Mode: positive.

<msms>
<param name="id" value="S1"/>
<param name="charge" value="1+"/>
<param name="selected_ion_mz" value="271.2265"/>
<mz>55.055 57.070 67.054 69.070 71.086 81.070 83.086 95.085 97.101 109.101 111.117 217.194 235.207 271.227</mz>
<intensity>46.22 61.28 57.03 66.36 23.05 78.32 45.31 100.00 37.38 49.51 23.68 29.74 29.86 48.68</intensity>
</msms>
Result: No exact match. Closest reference: MG 18:1 ([M+H-H2O]+ 339.2894), shifted by -68.0626 (-C5H8). Ion formula C16H31O3+. The link is tentative. Observed at 183 s.
Peaks: 55.055 C4H7+; 57.070 C4H9+; 67.054 C5H7+; 69.070 C5H9+; 71.086 C5H11+; 81.070 C6H9+ (C10H22O3 lost); 83.086 C6H11+ (C10H20O3 lost); 95.085 C7H11+ (C9H20O3 lost); 97.101 C7H13+ (C9H18O3 lost); 109.101 C8H13+ (C8H18O3 lost); 111.117 C8H15+ (C8H16O3 lost); 271.227 C16H31O3+ (precursor)

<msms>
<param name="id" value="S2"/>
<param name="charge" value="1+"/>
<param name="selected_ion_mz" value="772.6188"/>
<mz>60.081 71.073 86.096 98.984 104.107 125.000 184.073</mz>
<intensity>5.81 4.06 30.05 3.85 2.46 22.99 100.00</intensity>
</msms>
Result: [M+H]+ of PC O-36:2, C44H86NO7P (rule-based lipid annotation). Sum composition; the individual chains are not resolved. Observed at 188 s.
Peaks: 60.081 C3H10N+; 86.096 C5H12N+; 125.000 C2H6O4P+; 184.073 C5H15NO4P+

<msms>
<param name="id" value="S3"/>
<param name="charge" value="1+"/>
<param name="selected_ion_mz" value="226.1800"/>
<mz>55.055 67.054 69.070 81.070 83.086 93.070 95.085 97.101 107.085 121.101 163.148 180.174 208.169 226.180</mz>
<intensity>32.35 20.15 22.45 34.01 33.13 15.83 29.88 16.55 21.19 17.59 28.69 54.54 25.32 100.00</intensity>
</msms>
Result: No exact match. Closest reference: FA 13:1;O2 ([M+H-H2O]+ 227.1642), shifted by -0.9840 (+HN -O). That gives C13H24NO2+. Probably O replaced by NH (such as acid to amide); the site is not known. The link is tentative. Observed at 163 s.
Peaks: 55.055 C4H7+ (C9H17NO2 lost); 67.054 C5H7+ (C8H17NO2 lost); 69.070 C5H9+ (C8H15NO2 lost); 81.070 C6H9+ (C7H15NO2 lost); 83.086 C6H11+ (C7H13NO2 lost); 93.070 C7H9+ (C6H15NO2 lost); 95.085 C7H11+ (C6H13NO2 lost); 97.101 C7H13+ (C6H11NO2 lost); 107.085 C8H11+ (C5H13NO2 lost); 121.101 C9H13+ (C4H11NO2 lost); 163.148 C12H19+ (CH5NO2 lost); 180.174 C12H22N+ (CH2O2 lost); 226.180 C13H24NO2+ (precursor)

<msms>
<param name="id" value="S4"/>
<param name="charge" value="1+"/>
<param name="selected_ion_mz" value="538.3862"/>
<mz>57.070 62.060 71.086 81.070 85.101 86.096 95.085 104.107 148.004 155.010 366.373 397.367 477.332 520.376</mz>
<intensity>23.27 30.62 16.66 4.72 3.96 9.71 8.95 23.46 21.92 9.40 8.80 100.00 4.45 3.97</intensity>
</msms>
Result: lysophosphatidylethanolamine; LPE 22:0; C27H56NO7P; [M+H]+. Observed at 195 s.
Peaks: 57.070 C4H9+; 62.060 C2H8NO+; 71.086 C5H11+; 81.070 C6H9+; 95.085 C7H11+; 155.010 C3H8O5P+; 366.373 C24H48NO+ (C3H9O6P lost); 397.367 C25H49O3+ (C2H8NO4P lost); 477.332 C25H50O6P+ (C2H7NO lost)

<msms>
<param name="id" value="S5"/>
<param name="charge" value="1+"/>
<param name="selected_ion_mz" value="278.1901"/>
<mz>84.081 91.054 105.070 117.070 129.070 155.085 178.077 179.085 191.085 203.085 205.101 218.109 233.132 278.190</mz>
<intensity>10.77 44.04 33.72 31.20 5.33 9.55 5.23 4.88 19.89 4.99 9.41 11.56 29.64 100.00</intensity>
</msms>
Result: [M+H]+ of Amitriptyline (C20H23N); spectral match. CN(C)CCC=C1c2ccccc2CCc2ccccc21. (Benzenoids / Dibenzocycloheptenes). Observed at 161 s.
Peaks: 84.081 C5H10N+ (C15H14 lost); 91.054 C7H7+ benzyl/tropylium; 105.070 C8H9+ (C12H15N lost); 117.070 C9H9+ (C11H15N lost); 129.070 C10H9+ (C10H15N lost); 155.085 C12H11+ (C8H13N lost); 178.077 C14H10+•; 179.085 C14H11+ (C6H13N lost); 191.085 C15H11+ (C5H13N lost); 205.101 C16H13+ (piece *C=C1c2ccccc2CCc2ccccc21); 218.109 C17H14+•; 233.132 C18H17+ (C2H7N lost); 278.190 C20H24N+ (precursor)

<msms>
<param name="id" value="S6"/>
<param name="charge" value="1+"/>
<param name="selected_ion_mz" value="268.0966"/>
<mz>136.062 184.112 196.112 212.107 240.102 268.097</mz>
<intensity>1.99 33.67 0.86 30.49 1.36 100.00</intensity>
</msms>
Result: The ion is C16H14NO3+. Likely class: Coumarins and derivatives. Possibly formed in the source. (p = 1.00). Observed at 173 s.
Peaks: 184.112 C13H14N+ (C3O3 lost); 212.107 C14H14NO+ (C2O2 lost); 240.102 C15H14NO2+ (CO lost); 268.097 C16H14NO3+ (precursor)

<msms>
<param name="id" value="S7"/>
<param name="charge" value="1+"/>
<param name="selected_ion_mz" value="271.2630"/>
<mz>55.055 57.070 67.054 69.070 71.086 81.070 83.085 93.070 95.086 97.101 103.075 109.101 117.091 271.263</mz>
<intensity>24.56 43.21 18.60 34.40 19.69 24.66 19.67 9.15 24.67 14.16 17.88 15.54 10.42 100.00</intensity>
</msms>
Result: C17H35O2+; most likely C17H34O2 as [M+H]+. No structure assigned. Likely class: Fatty Acyls. (p = 0.97). Observed at 69 s.
Peaks: 55.055 C4H7+; 57.070 C4H9+; 67.054 C5H7+; 69.070 C5H9+; 71.086 C5H11+; 81.070 C6H9+ (C11H26O2 lost); 83.085 C6H11+ (C11H24O2 lost); 93.070 C7H9+ (C10H26O2 lost); 95.086 C7H11+ (C10H24O2 lost); 97.101 C7H13+ (C10H22O2 lost); 103.075 C5H11O2+ (C12H24 lost); 109.101 C8H13+ (C9H22O2 lost); 117.091 C6H13O2+ (C11H22 lost); 271.263 C17H35O2+ (precursor)

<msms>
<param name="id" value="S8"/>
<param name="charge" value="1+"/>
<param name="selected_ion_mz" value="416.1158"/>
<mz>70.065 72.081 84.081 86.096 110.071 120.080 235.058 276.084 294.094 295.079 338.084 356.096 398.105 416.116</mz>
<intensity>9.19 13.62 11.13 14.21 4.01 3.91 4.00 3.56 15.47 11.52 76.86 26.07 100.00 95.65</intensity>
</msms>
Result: C15H23NNaO11+; most likely C15H23NO11 as [M+Na]+. No structure assigned. (p = 0.92). Observed at 145 s.
Peaks: 70.065 C4H8N+; 72.081 C4H10N+; 84.081 C5H10N+; 86.096 C5H12N+; 294.094 C12H17NNaO6+ (C3H6O5 lost); 295.079 C12H16NaO7+ (C3H7NO4 lost); 338.084 C13H17NNaO8+ (C2H6O3 lost); 356.096 C13H19NNaO9+ (C2H4O2 lost); 398.105 C15H21NNaO10+ (H2O lost); 416.116 C15H23NNaO11+ (precursor)
Ranked candidates for C15H23NO11 [M+Na]+: CC(=O)NC1C(O)CC(O)(C(=O)O)OC1C(O)C(COC(C)=O)OC(C)=O 0.14; CC(=O)NC1C(O)CC(O)(C(=O)O)OC1C(OC(C)=O)C(O)COC(C)=O 0.10; something else 0.76

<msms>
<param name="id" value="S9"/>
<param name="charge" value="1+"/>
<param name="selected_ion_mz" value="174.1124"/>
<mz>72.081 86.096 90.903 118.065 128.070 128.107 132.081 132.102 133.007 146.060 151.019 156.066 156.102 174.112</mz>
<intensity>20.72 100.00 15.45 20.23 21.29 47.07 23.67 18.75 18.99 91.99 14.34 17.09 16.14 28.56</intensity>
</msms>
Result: C8H16NO3+; most likely C8H15NO3 as [M+H]+. No structure assigned. Likely class: Carboxylic acids and derivatives. (p = 0.96). Observed at 143 s.
Peaks: 72.081 C4H10N+ (C4H6O3 lost); 86.096 C5H12N+ (C3H4O3 lost); 128.070 C6H10NO2+ (C2H6O lost); 128.107 C7H14NO+ (CH2O2 lost); 132.102 C6H14NO2+ (C2H2O lost); 156.102 C8H14NO2+ (H2O lost); 174.112 C8H16NO3+ (precursor)
Ranked candidates for C8H15NO3 [M+H]+: N-acetyl-l-leucine, CC(=O)NC(CC(C)C)C(=O)O 0.44; N-Acetyl-allo-isoleucine, CCC(C)C(NC(C)=O)C(=O)O 0.16; N-acetyl-d-norleucine, CCCCC(NC(C)=O)C(=O)O 0.05; something else 0.35

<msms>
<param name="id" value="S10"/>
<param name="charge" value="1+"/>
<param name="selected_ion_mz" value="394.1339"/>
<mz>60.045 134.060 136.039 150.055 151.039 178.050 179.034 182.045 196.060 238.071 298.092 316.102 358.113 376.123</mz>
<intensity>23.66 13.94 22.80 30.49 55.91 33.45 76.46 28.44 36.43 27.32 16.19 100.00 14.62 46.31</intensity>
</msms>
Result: The ion is C15H24NO11+. (p = 1.00). Observed at 140 s.
Peaks: 60.045 C2H6NO+; 134.060 C8H8NO+; 136.039 C7H6NO2+; 150.055 C8H8NO2+; 151.039 C8H7O3+; 178.050 C9H8NO3+; 179.034 C9H7O4+; 182.045 C8H8NO4+; 196.060 C9H10NO4+ (C6H14O7 lost); 298.092 C13H16NO7+ (C2H8O4 lost); 316.102 C13H18NO8+ (C2H6O3 lost); 358.113 C15H20NO9+ (2 H2O lost); 376.123 C15H22NO10+ (H2O lost)

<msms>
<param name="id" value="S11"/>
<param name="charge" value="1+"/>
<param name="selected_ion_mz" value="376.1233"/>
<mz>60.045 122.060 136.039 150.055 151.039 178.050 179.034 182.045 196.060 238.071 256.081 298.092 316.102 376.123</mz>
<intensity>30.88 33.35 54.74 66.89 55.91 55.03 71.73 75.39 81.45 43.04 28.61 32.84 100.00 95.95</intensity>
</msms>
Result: The ion is C15H22NO10+. (p = 1.00). Observed at 142 s.
Peaks: 60.045 C2H6NO+; 122.060 C7H8NO+; 136.039 C7H6NO2+; 150.055 C8H8NO2+; 151.039 C8H7O3+; 178.050 C9H8NO3+ (C6H14O7 lost); 179.034 C9H7O4+ (C6H15NO6 lost); 182.045 C8H8NO4+ (C7H14O6 lost); 196.060 C9H10NO4+ (C6H12O6 lost); 238.071 C11H12NO5+ (C4H10O5 lost); 256.081 C11H14NO6+ (C4H8O4 lost); 298.092 C13H16NO7+ (C2H6O3 lost); 316.102 C13H18NO8+ (C2H4O2 lost); 376.123 C15H22NO10+ (precursor)

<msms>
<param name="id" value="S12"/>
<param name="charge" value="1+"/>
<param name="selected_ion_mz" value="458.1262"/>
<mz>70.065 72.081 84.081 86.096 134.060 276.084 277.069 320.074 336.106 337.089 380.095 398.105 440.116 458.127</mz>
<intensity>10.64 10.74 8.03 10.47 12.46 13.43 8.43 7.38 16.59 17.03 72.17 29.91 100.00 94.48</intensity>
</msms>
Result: C17H25NNaO12+; most likely C17H25NO12 as [M+Na]+. No structure assigned. (p = 0.97). Observed at 145 s.
Peaks: 70.065 C4H8N+; 72.081 C4H10N+; 84.081 C5H10N+; 86.096 C5H12N+; 134.060 C8H8NO+; 276.084 C12H15NNaO5+ (C5H10O7 lost); 277.069 C12H14NaO6+ (C5H11NO6 lost); 320.074 C13H15NNaO7+ (C4H10O5 lost); 336.106 C14H19NNaO7+ (C3H6O5 lost); 337.089 C14H18NaO8+ (C3H7NO4 lost); 380.095 C15H19NNaO9+ (C2H6O3 lost); 398.105 C15H21NNaO10+ (C2H4O2 lost); 440.116 C17H23NNaO11+ (H2O lost); 458.127 C17H25NNaO12+ (precursor)
Ranked candidates for C17H25NO12 [M+Na]+: CC(=O)NC1C(OC(C)=O)CC(O)(C(=O)O)OC1C(O)C(COC(C)=O)OC(C)=O 0.11; CC(=O)NC1C(OC(C)=O)CC(O)(C(=O)O)OC1C(OC(C)=O)C(O)COC(C)=O 0.07; CC(=O)NC1C(O)CC(O)(C(=O)O)OC1C(OC(C)=O)C(COC(C)=O)OC(C)=O 0.06; something else 0.76

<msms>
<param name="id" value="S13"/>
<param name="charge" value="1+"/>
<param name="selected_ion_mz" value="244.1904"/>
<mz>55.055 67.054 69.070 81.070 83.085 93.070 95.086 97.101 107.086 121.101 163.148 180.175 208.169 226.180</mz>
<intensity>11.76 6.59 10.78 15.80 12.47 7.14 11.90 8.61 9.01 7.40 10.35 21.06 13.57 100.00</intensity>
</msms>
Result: C13H26NO3+; most likely C13H25NO3 as [M+H]+. No structure assigned. Likely class: Fatty Acyls. (p = 0.98). Observed at 163 s.
Peaks: 55.055 C4H7+ (C9H19NO3 lost); 67.054 C5H7+ (C8H19NO3 lost); 69.070 C5H9+ (C8H17NO3 lost); 81.070 C6H9+ (C7H17NO3 lost); 83.085 C6H11+ (C7H15NO3 lost); 93.070 C7H9+ (C6H17NO3 lost); 95.086 C7H11+ (C6H15NO3 lost); 97.101 C7H13+ (C6H13NO3 lost); 107.086 C8H11+ (C5H15NO3 lost); 121.101 C9H13+ (C4H13NO3 lost); 163.148 C12H19+ (CH7NO3 lost); 180.175 C12H22N+ (CH2O2 + H2O lost); 208.169 C13H22NO+ (2 H2O lost); 226.180 C13H24NO2+ (H2O lost)
Ranked candidates for C13H25NO3 [M+H]+: 13-amino-13-oxotridecanoic acid, NC(=O)CCCCCCCCCCCC(=O)O (in silico) 0.21; something else 0.79

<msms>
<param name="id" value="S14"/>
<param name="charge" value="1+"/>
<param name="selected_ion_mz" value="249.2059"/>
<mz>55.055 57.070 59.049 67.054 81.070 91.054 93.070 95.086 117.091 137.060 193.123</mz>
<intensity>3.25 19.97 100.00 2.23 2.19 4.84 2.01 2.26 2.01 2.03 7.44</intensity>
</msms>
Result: C13H29O4+; most likely C13H28O4 as [M+H]+. No structure assigned. Likely class: Organooxygen compounds. (p = 1.00). Observed at 170 s.
Peaks: 57.070 C4H9+ (C9H20O4 lost); 59.049 C3H7O+ (C10H22O3 lost); 91.054 C7H7+ (C6H22O4 lost)
Ranked candidates for C13H28O4 [M+H]+: 2-[2-(2-butoxypropoxy)propoxy]propan-1-ol, CCCCOC(C)COC(C)COC(C)CO 0.06; 3-[3-(3-butoxypropoxy)propoxy]propan-1-ol, CCCCOCCCOCCCOCCCO 0.06; something else 0.88

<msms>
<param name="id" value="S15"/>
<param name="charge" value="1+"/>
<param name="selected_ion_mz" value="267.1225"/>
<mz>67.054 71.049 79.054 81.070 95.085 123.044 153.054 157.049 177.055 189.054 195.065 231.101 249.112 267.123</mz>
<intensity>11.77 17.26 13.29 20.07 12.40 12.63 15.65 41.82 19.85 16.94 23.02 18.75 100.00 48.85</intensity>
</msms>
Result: The ion is C14H19O5+. (p = 1.00). Observed at 166 s.
Peaks: 67.054 C5H7+; 71.049 C4H7O+ (C10H12O4 lost); 79.054 C6H7+ (C8H12O5 lost); 81.070 C6H9+ (C8H10O5 lost); 95.085 C7H11+ (C7H8O5 lost); 123.044 C7H7O2+ (C7H12O3 lost); 153.054 C8H9O3+ (C6H10O2 lost); 157.049 C7H9O4+ (C7H10O lost); 177.055 C10H9O3+ (C4H10O2 lost); 189.054 C11H9O3+ (C3H10O2 lost); 195.065 C10H11O4+ (C4H8O lost); 231.101 C14H15O3+ (2 H2O lost); 249.112 C14H17O4+ (H2O lost); 267.123 C14H19O5+ (precursor)

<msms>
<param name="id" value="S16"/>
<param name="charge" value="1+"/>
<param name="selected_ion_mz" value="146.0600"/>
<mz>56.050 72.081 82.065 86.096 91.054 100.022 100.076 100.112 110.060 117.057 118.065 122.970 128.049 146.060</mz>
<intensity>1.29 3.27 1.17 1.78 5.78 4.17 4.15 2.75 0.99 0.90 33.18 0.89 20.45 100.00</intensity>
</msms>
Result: The ion is C9H8NO+. (p = 1.00). Observed at 144 s.
Peaks: 91.054 C7H7+ (C2HNO lost); 118.065 C8H8N+ (CO lost); 128.049 C9H6N+ (H2O lost); 146.060 C9H8NO+ (precursor)

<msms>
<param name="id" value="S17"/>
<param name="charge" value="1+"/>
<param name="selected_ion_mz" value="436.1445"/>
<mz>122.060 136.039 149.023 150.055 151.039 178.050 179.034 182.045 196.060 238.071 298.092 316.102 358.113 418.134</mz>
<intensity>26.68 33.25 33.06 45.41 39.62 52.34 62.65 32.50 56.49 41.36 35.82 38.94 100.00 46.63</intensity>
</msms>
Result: The ion is C17H26NO12+. (p = 1.00). Observed at 146 s.
Peaks: 122.060 C7H8NO+; 136.039 C7H6NO2+; 149.023 C8H5O3+; 150.055 C8H8NO2+; 151.039 C8H7O3+; 178.050 C9H8NO3+; 179.034 C9H7O4+; 182.045 C8H8NO4+; 196.060 C9H10NO4+; 238.071 C11H12NO5+ (C6H14O7 lost); 298.092 C13H16NO7+ (C4H10O5 lost); 316.102 C13H18NO8+ (C4H8O4 lost); 358.113 C15H20NO9+ (C2H6O3 lost); 418.134 C17H24NO11+ (H2O lost)

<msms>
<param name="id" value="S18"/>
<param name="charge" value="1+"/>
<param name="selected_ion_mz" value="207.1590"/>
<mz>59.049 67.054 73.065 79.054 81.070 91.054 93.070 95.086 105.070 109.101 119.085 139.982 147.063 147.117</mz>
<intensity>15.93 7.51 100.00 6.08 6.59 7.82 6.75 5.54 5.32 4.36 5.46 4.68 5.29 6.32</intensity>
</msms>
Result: C10H23O4+; most likely C10H22O4 as [M+H]+. No structure assigned. Likely class: Organooxygen compounds. (p = 0.96). Observed at 152 s.
Peaks: 59.049 C3H7O+ (C7H16O3 lost); 67.054 C5H7+ (C5H16O4 lost); 73.065 C4H9O+ (C6H14O3 lost); 79.054 C6H7+ (C4H16O4 lost); 81.070 C6H9+ (C4H14O4 lost); 91.054 C7H7+ (C3H16O4 lost); 93.070 C7H9+ (C3H14O4 lost); 95.086 C7H11+ (C3H12O4 lost); 105.070 C8H9+ (C2H14O4 lost); 109.101 C8H13+ (C2H10O4 lost); 119.085 C9H11+ (CH12O4 lost)

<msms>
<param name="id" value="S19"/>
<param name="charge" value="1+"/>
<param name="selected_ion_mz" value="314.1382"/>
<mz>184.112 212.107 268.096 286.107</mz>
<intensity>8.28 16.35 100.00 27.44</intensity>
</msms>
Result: Coumarin 314, CCOC(=O)c1cc2cc3c4c(c2oc1=O)CCCN4CCC3; C18H19NO4, [M+H]+. No standard was run. Likely class: Coumarins and derivatives. (p = 0.90). Observed at 172 s.
Peaks: 184.112 C13H14N+ (C5H6O4 lost); 212.107 C14H14NO+ (C4H6O3 lost); 268.096 C16H14NO3+ (C2H6O lost); 286.107 C16H16NO4+ (C2H4 lost)
Ranked candidates for C18H19NO4 [M+H]+: Coumarin 314, CCOC(=O)c1cc2cc3c4c(c2oc1=O)CCCN4CCC3 0.90; something else 0.10

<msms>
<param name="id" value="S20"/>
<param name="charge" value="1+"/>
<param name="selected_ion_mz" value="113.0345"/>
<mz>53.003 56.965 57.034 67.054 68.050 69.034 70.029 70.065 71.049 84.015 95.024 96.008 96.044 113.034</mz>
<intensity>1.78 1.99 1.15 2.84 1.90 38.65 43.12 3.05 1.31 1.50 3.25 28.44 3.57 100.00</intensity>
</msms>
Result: The ion is C4H5N2O2+. Likely class: Diazines. (p = 1.00). Observed at 55 s.
Peaks: 53.003 C3HO+ (CH4N2O lost); 70.029 C3H4NO+ (HNCO lost); 95.024 C4H3N2O+ (H2O lost); 96.008 C4H2NO2+ (NH3 lost); 113.034 C4H5N2O2+ (precursor)

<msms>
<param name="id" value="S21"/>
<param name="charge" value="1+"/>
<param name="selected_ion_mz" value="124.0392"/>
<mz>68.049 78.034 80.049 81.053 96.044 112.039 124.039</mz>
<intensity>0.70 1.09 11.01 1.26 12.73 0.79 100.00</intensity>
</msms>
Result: The ion is C6H6NO2+. Likely class: Pyridines and derivatives. (p = 1.00). Observed at 100 s.
Peaks: 68.049 C4H6N+ (C2O2 lost); 78.034 C5H4N+ (CH2O2 lost); 80.049 C5H6N+ (CO2 lost); 96.044 C5H6NO+ (CO lost); 124.039 C6H6NO2+ (precursor)

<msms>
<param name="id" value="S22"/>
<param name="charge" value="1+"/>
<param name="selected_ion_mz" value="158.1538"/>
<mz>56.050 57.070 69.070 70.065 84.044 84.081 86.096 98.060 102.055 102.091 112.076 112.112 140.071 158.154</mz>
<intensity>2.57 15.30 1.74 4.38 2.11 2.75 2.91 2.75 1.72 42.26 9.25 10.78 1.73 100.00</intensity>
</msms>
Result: C9H20NO+; most likely C9H19NO as [M+H]+. No structure assigned. (p = 0.99). Observed at 169 s.
Peaks: 56.050 C3H6N+ (C6H14O lost); 57.070 C4H9+ (C5H11NO lost); 69.070 C5H9+ (C4H11NO lost); 70.065 C4H8N+ (C5H12O lost); 84.081 C5H10N+ (C4H10O lost); 86.096 C5H12N+ (C4H8O lost); 102.091 C5H12NO+ (C4H8 lost); 112.112 C7H14N+ (C2H6O lost); 158.154 C9H20NO+ (precursor)
Ranked candidates for C9H19NO [M+H]+: N,N-dibutylformamide, CCCCN(C=O)CCCC 0.12; N-(2-methylpropyl)pentanamide, CCCCC(=O)NCC(C)C 0.04; something else 0.84

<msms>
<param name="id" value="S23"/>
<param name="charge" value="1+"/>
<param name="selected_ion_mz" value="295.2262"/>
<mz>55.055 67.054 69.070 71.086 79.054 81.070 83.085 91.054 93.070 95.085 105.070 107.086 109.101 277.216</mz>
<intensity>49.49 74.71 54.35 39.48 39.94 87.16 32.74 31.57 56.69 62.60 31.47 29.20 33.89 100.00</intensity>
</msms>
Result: The ion is C18H31O3+. (p = 1.00). Observed at 183 s.
Peaks: 55.055 C4H7+; 67.054 C5H7+; 69.070 C5H9+; 71.086 C5H11+; 79.054 C6H7+; 81.070 C6H9+; 83.085 C6H11+; 91.054 C7H7+; 93.070 C7H9+; 95.085 C7H11+; 105.070 C8H9+ (C10H22O3 lost); 107.086 C8H11+ (C10H20O3 lost); 109.101 C8H13+ (C10H18O3 lost); 277.216 C18H29O2+ (H2O lost)

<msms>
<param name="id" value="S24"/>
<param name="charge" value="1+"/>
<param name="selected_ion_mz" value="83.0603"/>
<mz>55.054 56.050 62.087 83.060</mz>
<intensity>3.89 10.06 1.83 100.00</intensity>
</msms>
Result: C4H7N2+; most likely C4H6N2 as [M+H]+. No structure assigned. (p = 0.97). Observed at 191 s.
Peaks: 56.050 C3H6N+ (HCN lost); 83.060 C4H7N2+ (precursor)
Ranked candidates for C4H6N2 [M+H]+: Fomepizole, Cc1cn[nH]c1 0.33; 1-Methylimidazole, Cn1ccnc1 0.09; 4-methylimidazole, Cc1cnc[nH]1 0.08; something else 0.50

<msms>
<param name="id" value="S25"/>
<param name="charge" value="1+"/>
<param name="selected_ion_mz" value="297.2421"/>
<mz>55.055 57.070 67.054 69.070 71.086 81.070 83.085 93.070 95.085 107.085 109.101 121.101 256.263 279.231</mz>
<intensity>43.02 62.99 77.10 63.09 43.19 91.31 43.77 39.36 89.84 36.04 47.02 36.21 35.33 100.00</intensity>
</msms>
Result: The ion is C18H33O3+. (p = 1.00). Observed at 174 s.
Peaks: 55.055 C4H7+; 57.070 C4H9+; 67.054 C5H7+; 69.070 C5H9+; 71.086 C5H11+; 81.070 C6H9+; 83.085 C6H11+; 93.070 C7H9+; 95.085 C7H11+; 107.085 C8H11+ (C10H22O3 lost); 109.101 C8H13+ (C10H20O3 lost); 121.101 C9H13+ (C9H20O3 lost); 279.231 C18H31O2+ (H2O lost)

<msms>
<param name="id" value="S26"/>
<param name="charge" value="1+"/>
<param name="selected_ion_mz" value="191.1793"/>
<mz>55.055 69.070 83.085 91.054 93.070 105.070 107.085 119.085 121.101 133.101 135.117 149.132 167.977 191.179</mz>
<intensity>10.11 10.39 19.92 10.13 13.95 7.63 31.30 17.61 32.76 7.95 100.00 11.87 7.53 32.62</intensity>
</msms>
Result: The ion is C14H23+. (p = 1.00). Observed at 174 s.
Peaks: 55.055 C4H7+ (C10H16 lost); 69.070 C5H9+ (C9H14 lost); 83.085 C6H11+ (C8H12 lost); 91.054 C7H7+ (C7H16 lost); 93.070 C7H9+ (C7H14 lost); 105.070 C8H9+ (C6H14 lost); 107.085 C8H11+ (C6H12 lost); 119.085 C9H11+ (C5H12 lost); 121.101 C9H13+ (C5H10 lost); 133.101 C10H13+ (C4H10 lost); 135.117 C10H15+ (C4H8 lost); 149.132 C11H17+ (C3H6 lost); 191.179 C14H23+ (precursor)

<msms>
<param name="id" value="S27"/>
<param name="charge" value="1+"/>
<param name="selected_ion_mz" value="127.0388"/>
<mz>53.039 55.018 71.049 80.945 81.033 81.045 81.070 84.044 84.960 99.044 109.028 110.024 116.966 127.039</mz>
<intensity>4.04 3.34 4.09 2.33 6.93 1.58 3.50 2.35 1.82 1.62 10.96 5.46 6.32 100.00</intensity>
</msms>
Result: The ion is C6H7O3+. (p = 1.00). Observed at 87 s.
Peaks: 53.039 C4H5+ (C2H2O3 lost); 55.018 C3H3O+ (C3H4O2 lost); 71.049 C4H7O+ (C2O2 lost); 81.033 C5H5O+ (CH2O2 lost); 99.044 C5H7O2+ (CO lost); 109.028 C6H5O2+ (H2O lost); 127.039 C6H7O3+ (precursor)

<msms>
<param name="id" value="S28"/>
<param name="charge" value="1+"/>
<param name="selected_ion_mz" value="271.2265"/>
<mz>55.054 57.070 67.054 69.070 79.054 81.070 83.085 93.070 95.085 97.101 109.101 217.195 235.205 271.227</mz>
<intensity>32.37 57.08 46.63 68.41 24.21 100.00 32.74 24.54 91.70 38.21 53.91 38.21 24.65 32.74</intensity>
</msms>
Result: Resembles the [M+H]+ spectrum of 8-hydroxy-8-(3-octyloxiran-2-yl)octanoic acid (CCCCCCCCC1OC1C(O)CCCCCCC(=O)O, m/z 315.2530); the precursor differs by -C2H4O. That gives C16H30O3 ([M+H]+). The scaffold is a hypothesis. Observed at 157 s.
Peaks: 55.054 C4H7+; 57.070 C4H9+; 67.054 C5H7+; 69.070 C5H9+; 81.070 C6H9+ (C10H22O3 lost); 83.085 C6H11+ (C10H20O3 lost); 93.070 C7H9+ (C9H22O3 lost); 95.085 C7H11+ (C9H20O3 lost); 97.101 C7H13+ (C9H18O3 lost); 109.101 C8H13+ (C8H18O3 lost); 217.195 C16H25+ (3 H2O lost); 235.205 C16H27O+ (2 H2O lost); 271.227 C16H31O3+ (precursor)

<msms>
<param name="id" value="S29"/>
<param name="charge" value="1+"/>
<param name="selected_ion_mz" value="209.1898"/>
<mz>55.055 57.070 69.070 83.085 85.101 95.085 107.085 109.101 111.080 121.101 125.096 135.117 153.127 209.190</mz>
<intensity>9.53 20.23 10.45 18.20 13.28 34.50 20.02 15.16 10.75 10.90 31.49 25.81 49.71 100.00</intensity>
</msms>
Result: The ion is C14H25O+. (p = 1.00). Observed at 174 s.
Peaks: 55.055 C4H7+ (C10H18O lost); 57.070 C4H9+ (C10H16O lost); 69.070 C5H9+ (C9H16O lost); 83.085 C6H11+ (C8H14O lost); 85.101 C6H13+ (C8H12O lost); 95.085 C7H11+ (C7H14O lost); 107.085 C8H11+ (C6H14O lost); 109.101 C8H13+ (C6H12O lost); 111.080 C7H11O+ (C7H14 lost); 121.101 C9H13+ (C5H12O lost); 125.096 C8H13O+ (C6H12 lost); 135.117 C10H15+ (C4H10O lost); 153.127 C10H17O+ (C4H8 lost); 209.190 C14H25O+ (precursor)
Ranked candidates for C14H26O2 [M+H-H2O]+: 2,4,7,9-Tetramethyl-5-decyne-4,7-diol, CC(C)CC(C)(O)C#CC(C)(O)CC(C)C 0.30; something else 0.70

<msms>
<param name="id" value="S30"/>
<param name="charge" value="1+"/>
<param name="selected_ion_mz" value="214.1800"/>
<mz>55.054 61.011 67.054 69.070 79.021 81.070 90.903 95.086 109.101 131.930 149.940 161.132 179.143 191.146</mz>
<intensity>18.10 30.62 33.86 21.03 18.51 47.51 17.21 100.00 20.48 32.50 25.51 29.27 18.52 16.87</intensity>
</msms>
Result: The ion is C12H24NO2+. (p = 0.99). Observed at 163 s.
Peaks: 55.054 C4H7+ (C8H17NO2 lost); 67.054 C5H7+ (C7H17NO2 lost); 69.070 C5H9+ (C7H15NO2 lost); 81.070 C6H9+ (C6H15NO2 lost); 95.086 C7H11+ (C5H13NO2 lost); 109.101 C8H13+ (C4H11NO2 lost); 161.132 C12H17+ (2 H2O + NH3 lost); 179.143 C12H19O+ (H2O + NH3 lost)

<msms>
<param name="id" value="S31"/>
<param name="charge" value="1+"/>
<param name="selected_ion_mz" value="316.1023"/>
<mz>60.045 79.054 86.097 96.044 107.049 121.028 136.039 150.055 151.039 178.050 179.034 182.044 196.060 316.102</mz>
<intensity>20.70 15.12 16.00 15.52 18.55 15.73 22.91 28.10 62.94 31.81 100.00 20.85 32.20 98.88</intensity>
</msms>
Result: The ion is C13H18NO8+. (p = 1.00). Observed at 142 s.
Peaks: 60.045 C2H6NO+; 79.054 C6H7+; 86.097 C5H12N+; 96.044 C5H6NO+; 107.049 C7H7O+; 121.028 C7H5O2+ (C6H13NO6 lost); 136.039 C7H6NO2+ (C6H12O6 lost); 150.055 C8H8NO2+ (C5H10O6 lost); 151.039 C8H7O3+ (C5H11NO5 lost); 178.050 C9H8NO3+ (C4H10O5 lost); 179.034 C9H7O4+ (C4H11NO4 lost); 182.044 C8H8NO4+ (C5H10O4 lost); 196.060 C9H10NO4+ (C4H8O4 lost); 316.102 C13H18NO8+ (precursor)

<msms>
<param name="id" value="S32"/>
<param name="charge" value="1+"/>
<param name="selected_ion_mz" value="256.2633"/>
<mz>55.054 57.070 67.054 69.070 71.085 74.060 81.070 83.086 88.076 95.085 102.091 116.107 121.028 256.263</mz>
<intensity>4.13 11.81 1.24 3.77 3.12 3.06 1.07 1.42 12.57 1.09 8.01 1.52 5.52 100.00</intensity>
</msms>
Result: C16H33NO, seen as [M+H]+. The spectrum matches Palmitamide, CCCCCCCCCCCCCCCC(N)=O (MSI level 2). Shorthand FA 16:0 amide. Chain, branch and double-bond positions are not determined. Belongs to Lipids and lipid-like molecules > Fatty Acyls. Observed at 194 s.
Peaks: 55.054 C4H7+; 57.070 C4H9+ (C12H25NO lost); 67.054 C5H7+ (C11H27NO lost); 69.070 C5H9+ (C11H25NO lost); 71.085 C5H11+ (C11H23NO lost); 74.060 C3H8NO+ (C13H26 lost); 81.070 C6H9+ (C10H25NO lost); 83.086 C6H11+ (C10H23NO lost); 88.076 C4H10NO+ (C12H24 lost); 95.085 C7H11+ (C9H23NO lost); 102.091 C5H12NO+ (C11H22 lost); 116.107 C6H14NO+ (C10H20 lost); 256.263 C16H34NO+ (precursor)

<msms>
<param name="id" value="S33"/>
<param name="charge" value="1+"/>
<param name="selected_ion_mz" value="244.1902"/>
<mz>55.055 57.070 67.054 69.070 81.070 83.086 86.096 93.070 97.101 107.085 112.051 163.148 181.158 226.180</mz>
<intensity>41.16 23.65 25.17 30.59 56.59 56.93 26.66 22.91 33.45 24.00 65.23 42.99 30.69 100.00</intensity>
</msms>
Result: C13H26NO3+; most likely C13H25NO3 as [M+H]+. No structure assigned. Likely class: Fatty Acyls. (p = 0.91). Observed at 201 s.
Peaks: 55.055 C4H7+ (C9H19NO3 lost); 57.070 C4H9+ (C9H17NO3 lost); 67.054 C5H7+ (C8H19NO3 lost); 69.070 C5H9+ (C8H17NO3 lost); 81.070 C6H9+ (C7H17NO3 lost); 83.086 C6H11+ (C7H15NO3 lost); 86.096 C5H12N+ (C8H14O3 lost); 93.070 C7H9+ (C6H17NO3 lost); 97.101 C7H13+ (C6H13NO3 lost); 107.085 C8H11+ (C5H15NO3 lost); 163.148 C12H19+ (CH7NO3 lost); 181.158 C12H21O+ (CH5NO2 lost); 226.180 C13H24NO2+ (H2O lost)
Ranked candidates for C13H25NO3 [M+H]+: 13-amino-13-oxotridecanoic acid, NC(=O)CCCCCCCCCCCC(=O)O (in silico) 0.10; something else 0.90

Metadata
Instrument: Q Exactive
Run type: blank
Method: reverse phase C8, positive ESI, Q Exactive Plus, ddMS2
Data set: Mice GIMap Large-Intestine Positive
